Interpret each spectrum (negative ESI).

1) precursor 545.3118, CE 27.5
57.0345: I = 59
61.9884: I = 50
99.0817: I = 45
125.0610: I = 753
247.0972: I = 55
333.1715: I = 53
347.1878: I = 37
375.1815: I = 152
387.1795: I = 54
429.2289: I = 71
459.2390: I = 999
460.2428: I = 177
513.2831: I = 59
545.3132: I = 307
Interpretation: Best ion formula, uncertain: C31H45O8-.
Candidates for C30H44O6 [M+HCOO]-, with the chance of each: CC(=O)OC1CC(O)CC2=CCC3C4CCC(C(C)(O)C5CC(C)=C(C)C(=O)O5)C4(C)CCC3C21C, p=0.13; something else, p=0.87

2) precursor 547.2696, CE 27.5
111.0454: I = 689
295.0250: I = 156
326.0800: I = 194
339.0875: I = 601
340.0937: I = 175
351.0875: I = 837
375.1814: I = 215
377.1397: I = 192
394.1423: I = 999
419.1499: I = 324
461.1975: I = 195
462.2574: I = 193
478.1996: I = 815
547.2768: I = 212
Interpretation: C33H39O7-; most likely C33H40O7 as [M-H]-. No structure assigned.

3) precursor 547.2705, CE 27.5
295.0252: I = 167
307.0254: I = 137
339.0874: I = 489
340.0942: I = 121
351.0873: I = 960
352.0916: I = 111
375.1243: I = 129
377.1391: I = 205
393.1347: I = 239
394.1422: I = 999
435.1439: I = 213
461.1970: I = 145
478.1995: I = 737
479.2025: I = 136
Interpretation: C33H39O7-; most likely C33H40O7 as [M-H]-. No structure assigned.

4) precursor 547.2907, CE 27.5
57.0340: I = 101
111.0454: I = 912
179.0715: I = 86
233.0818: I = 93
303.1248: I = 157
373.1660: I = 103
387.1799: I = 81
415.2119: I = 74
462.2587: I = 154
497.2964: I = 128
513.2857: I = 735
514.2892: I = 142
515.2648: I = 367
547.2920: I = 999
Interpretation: C30H43O9-; most likely C30H44O9 as [M-H]-. No structure assigned.

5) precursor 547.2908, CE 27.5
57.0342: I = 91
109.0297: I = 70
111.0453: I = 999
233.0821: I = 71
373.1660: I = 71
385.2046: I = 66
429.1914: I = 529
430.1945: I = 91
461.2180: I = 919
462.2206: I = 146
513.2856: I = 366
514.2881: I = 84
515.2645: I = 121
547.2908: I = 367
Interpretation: C30H43O9-; most likely C30H44O9 as [M-H]-. No structure assigned.

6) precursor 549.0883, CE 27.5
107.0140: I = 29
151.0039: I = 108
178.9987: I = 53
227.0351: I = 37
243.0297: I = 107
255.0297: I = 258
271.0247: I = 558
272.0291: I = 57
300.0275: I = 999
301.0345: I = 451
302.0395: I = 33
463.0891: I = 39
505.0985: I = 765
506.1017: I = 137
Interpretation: C24H21O15-; most likely C24H22O15 as [M-H]-. No structure assigned.
Candidates for C24H22O15 [M-H]-, with the chance of each: Quercetin 3-O-malonylglucoside, O=C(O)CC(=O)OCC1OC(Oc2c(-c3ccc(O)c(O)c3)oc3cc(O)cc(O)c3c2=O)C(O)C(O)C1O, p=0.30; O=C(O)CC(=O)OC1C(Oc2c(-c3ccc(O)c(O)c3)oc3cc(O)cc(O)c3c2=O)OC(CO)C(O)C1O, p=0.08; O=C(O)CC(=O)OC1C(O)C(CO)OC(Oc2c(-c3ccc(O)c(O)c3)oc3cc(O)cc(O)c3c2=O)C1O, p=0.06; something else, p=0.56

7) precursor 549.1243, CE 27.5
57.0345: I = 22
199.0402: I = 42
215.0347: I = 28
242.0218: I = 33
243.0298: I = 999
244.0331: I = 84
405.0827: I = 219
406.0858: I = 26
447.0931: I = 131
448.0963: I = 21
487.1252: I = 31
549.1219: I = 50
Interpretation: C25H25O14-; most likely C25H26O14 as [M-H]-. No structure assigned.
Candidates for C25H26O14 [M-H]-, with the chance of each: CC(O)(CC(=O)O)CC(=O)OCC1OC(Oc2cc(O)c3c(=O)c4cc(O)ccc4oc3c2)C(O)C(O)C1O (in silico), p=0.11; something else, p=0.89

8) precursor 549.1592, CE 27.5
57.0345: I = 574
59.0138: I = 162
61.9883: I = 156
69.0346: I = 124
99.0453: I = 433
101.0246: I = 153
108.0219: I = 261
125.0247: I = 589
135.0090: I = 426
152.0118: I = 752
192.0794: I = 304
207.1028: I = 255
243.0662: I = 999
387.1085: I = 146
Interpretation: The ion is C26H29O13-.

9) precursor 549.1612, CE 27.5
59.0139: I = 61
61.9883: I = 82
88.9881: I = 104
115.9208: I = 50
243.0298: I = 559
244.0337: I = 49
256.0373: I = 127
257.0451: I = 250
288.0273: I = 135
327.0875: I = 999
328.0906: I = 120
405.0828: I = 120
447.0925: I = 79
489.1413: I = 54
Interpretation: The ion is C26H29O13-. Class: Benzopyrans.

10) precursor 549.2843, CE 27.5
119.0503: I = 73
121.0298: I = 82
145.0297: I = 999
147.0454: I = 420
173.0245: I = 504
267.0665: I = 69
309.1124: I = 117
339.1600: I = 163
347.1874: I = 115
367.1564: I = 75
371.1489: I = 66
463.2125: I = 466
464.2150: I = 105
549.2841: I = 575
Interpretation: C33H41O7-; most likely C33H42O7 as [M-H]-. No structure assigned.

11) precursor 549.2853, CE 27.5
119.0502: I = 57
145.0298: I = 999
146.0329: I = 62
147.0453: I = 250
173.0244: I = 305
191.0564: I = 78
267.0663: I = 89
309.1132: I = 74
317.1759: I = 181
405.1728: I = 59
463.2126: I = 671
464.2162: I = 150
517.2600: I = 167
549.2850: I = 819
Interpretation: C33H41O7-; most likely C33H42O7 as [M-H]-. No structure assigned.

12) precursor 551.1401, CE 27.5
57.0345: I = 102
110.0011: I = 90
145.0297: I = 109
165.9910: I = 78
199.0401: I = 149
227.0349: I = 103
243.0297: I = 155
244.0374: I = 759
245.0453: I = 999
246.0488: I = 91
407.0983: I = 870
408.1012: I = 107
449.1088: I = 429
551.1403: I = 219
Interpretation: C25H27O14-; most likely C25H28O14 as [M-H]-. No structure assigned.

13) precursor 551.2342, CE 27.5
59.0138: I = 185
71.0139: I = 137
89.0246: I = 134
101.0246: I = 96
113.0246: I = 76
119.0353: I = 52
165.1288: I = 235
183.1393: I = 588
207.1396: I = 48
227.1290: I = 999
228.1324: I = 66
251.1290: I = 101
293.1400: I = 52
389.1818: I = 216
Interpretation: The ion is C24H39O14-.

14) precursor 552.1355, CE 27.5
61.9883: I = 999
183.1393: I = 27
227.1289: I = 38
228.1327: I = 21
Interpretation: Level 4: C24H26NO14-.

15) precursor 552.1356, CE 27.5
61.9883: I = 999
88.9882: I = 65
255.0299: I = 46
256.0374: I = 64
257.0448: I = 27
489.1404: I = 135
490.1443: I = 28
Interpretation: Level 4: C24H26NO14-.

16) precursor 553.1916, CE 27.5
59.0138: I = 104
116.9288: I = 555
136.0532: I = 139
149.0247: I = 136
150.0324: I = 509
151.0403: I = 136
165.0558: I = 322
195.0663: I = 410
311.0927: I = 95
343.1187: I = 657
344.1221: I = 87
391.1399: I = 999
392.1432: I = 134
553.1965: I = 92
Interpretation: C26H33O13-; most likely C26H34O13 as [M-H]-. No structure assigned. Class: Lignan glycosides.

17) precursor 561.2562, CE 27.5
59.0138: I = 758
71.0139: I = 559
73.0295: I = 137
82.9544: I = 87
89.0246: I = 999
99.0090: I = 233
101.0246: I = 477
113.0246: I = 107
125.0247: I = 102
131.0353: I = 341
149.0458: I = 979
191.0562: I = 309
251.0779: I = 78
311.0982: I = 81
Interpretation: The ion is C26H41O13-.

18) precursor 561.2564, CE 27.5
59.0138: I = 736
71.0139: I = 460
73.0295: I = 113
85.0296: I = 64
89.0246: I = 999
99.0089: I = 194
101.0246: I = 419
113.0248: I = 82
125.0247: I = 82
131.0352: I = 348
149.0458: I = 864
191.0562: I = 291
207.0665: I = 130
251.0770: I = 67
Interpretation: The ion is C26H41O13-.

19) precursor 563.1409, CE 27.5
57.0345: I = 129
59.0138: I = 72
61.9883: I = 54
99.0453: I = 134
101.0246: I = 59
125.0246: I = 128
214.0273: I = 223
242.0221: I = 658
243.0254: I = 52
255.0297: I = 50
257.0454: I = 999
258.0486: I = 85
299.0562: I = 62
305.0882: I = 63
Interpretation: C26H27O14-; most likely C26H28O14 as [M-H]-. No structure assigned.

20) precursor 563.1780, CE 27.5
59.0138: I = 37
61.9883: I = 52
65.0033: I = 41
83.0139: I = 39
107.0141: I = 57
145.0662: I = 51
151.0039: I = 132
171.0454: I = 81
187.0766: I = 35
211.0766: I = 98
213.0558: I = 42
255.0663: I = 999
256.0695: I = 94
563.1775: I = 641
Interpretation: C27H31O13-; most likely C27H32O13 as [M-H]-. No structure assigned. Class: Flavonoids.
Candidates for C27H32O13 [M-H]-, with the chance of each: Pinocembrin 7-rhamnosylglucoside, CC1OC(OC2C(Oc3cc(O)c4c(c3)OC(c3ccccc3)CC4=O)OC(CO)C(O)C2O)C(O)C(O)C1O, p=0.30; CC1OC(Oc2cc(O)c3c(c2)OC(c2ccccc2)CC3=O)C(OC2OC(CO)C(O)C(O)C2O)C(O)C1O (in silico), p=0.04; CC1OC(OCC2OC(Oc3cc(O)c4c(c3)OC(c3ccccc3)CC4=O)C(O)C(O)C2O)C(O)C(O)C1O, p=0.03; something else, p=0.63

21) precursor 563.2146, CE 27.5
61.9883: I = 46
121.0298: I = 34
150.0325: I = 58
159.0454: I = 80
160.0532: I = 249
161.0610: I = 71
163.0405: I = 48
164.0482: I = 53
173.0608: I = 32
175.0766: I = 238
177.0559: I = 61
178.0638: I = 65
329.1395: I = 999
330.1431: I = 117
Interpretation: C28H35O12-; most likely C28H36O12 as [M-H]-. No structure assigned. Class: Lignan glycosides.
Candidates for C28H36O12 [M-H]-, with the chance of each: COc1cc(CC2COC(c3ccc(OC4OC(COC(C)=O)C(O)C(O)C4O)c(OC)c3)C2CO)ccc1O, p=0.19; something else, p=0.81

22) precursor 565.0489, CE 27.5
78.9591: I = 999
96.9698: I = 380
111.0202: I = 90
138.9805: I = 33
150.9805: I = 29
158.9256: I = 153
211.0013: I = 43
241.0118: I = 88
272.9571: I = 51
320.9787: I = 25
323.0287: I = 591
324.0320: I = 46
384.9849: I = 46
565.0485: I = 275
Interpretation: Neutral formula C15H24N2O17P2 ([M-H]-); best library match Uridine diphosphate glucose, SMILES O=c1ccn(C2OC(COP(=O)(O)OP(=O)(O)OC3OC(CO)C(O)C(O)C3O)C(O)C2O)c(=O)[nH]1. Isomers are not excluded. (Nucleosides, nucleotides, and analogues > Pyrimidine nucleotides).

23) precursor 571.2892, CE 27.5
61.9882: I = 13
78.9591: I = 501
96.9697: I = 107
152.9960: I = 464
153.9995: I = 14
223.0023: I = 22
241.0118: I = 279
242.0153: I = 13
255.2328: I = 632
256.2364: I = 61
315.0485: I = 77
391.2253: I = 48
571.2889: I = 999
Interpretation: lysophosphatidylinositol; LPI 16:0; C25H49O12P; [M-H]-.

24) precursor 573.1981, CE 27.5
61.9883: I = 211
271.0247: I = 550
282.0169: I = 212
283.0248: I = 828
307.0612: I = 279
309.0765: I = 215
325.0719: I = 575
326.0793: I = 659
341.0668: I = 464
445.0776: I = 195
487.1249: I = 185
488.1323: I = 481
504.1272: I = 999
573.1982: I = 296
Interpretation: The ion is C29H33O12-.

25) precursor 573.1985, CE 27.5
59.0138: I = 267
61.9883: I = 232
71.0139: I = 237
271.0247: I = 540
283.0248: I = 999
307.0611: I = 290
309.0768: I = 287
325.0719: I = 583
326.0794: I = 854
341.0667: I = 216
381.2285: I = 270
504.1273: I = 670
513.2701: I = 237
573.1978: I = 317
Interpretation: The ion is C29H33O12-.

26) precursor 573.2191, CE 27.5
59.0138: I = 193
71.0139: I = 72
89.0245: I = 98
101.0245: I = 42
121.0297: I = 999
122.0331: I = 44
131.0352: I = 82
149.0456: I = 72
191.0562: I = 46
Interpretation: Best ion formula, uncertain: C26H37O14-.

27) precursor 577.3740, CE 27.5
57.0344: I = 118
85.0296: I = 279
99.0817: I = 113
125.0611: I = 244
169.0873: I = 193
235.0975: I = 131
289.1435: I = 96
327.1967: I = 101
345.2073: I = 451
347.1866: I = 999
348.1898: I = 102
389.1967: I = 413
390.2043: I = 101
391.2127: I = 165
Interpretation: The ion is C33H53O8-.

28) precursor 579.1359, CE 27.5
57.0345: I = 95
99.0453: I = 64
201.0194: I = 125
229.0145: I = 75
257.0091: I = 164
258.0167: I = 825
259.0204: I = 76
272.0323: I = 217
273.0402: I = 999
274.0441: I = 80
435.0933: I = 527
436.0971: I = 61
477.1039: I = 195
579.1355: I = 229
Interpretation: C26H27O15-; most likely C26H28O15 as [M-H]-. No structure assigned.

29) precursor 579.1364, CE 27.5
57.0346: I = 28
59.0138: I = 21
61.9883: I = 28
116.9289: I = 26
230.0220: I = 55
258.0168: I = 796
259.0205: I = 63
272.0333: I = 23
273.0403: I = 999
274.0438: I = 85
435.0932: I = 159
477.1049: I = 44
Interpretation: C26H27O15-; most likely C26H28O15 as [M-H]-. No structure assigned.

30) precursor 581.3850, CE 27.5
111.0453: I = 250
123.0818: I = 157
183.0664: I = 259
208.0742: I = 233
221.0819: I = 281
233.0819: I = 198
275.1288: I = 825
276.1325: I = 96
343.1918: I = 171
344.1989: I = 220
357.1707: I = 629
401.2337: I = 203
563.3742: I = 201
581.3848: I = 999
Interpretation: C36H53O6-; most likely C36H54O6 as [M-H]-. No structure assigned.

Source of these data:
Species named by the depositors: Hypericum longistylum
Instrument: Q Exactive
Study: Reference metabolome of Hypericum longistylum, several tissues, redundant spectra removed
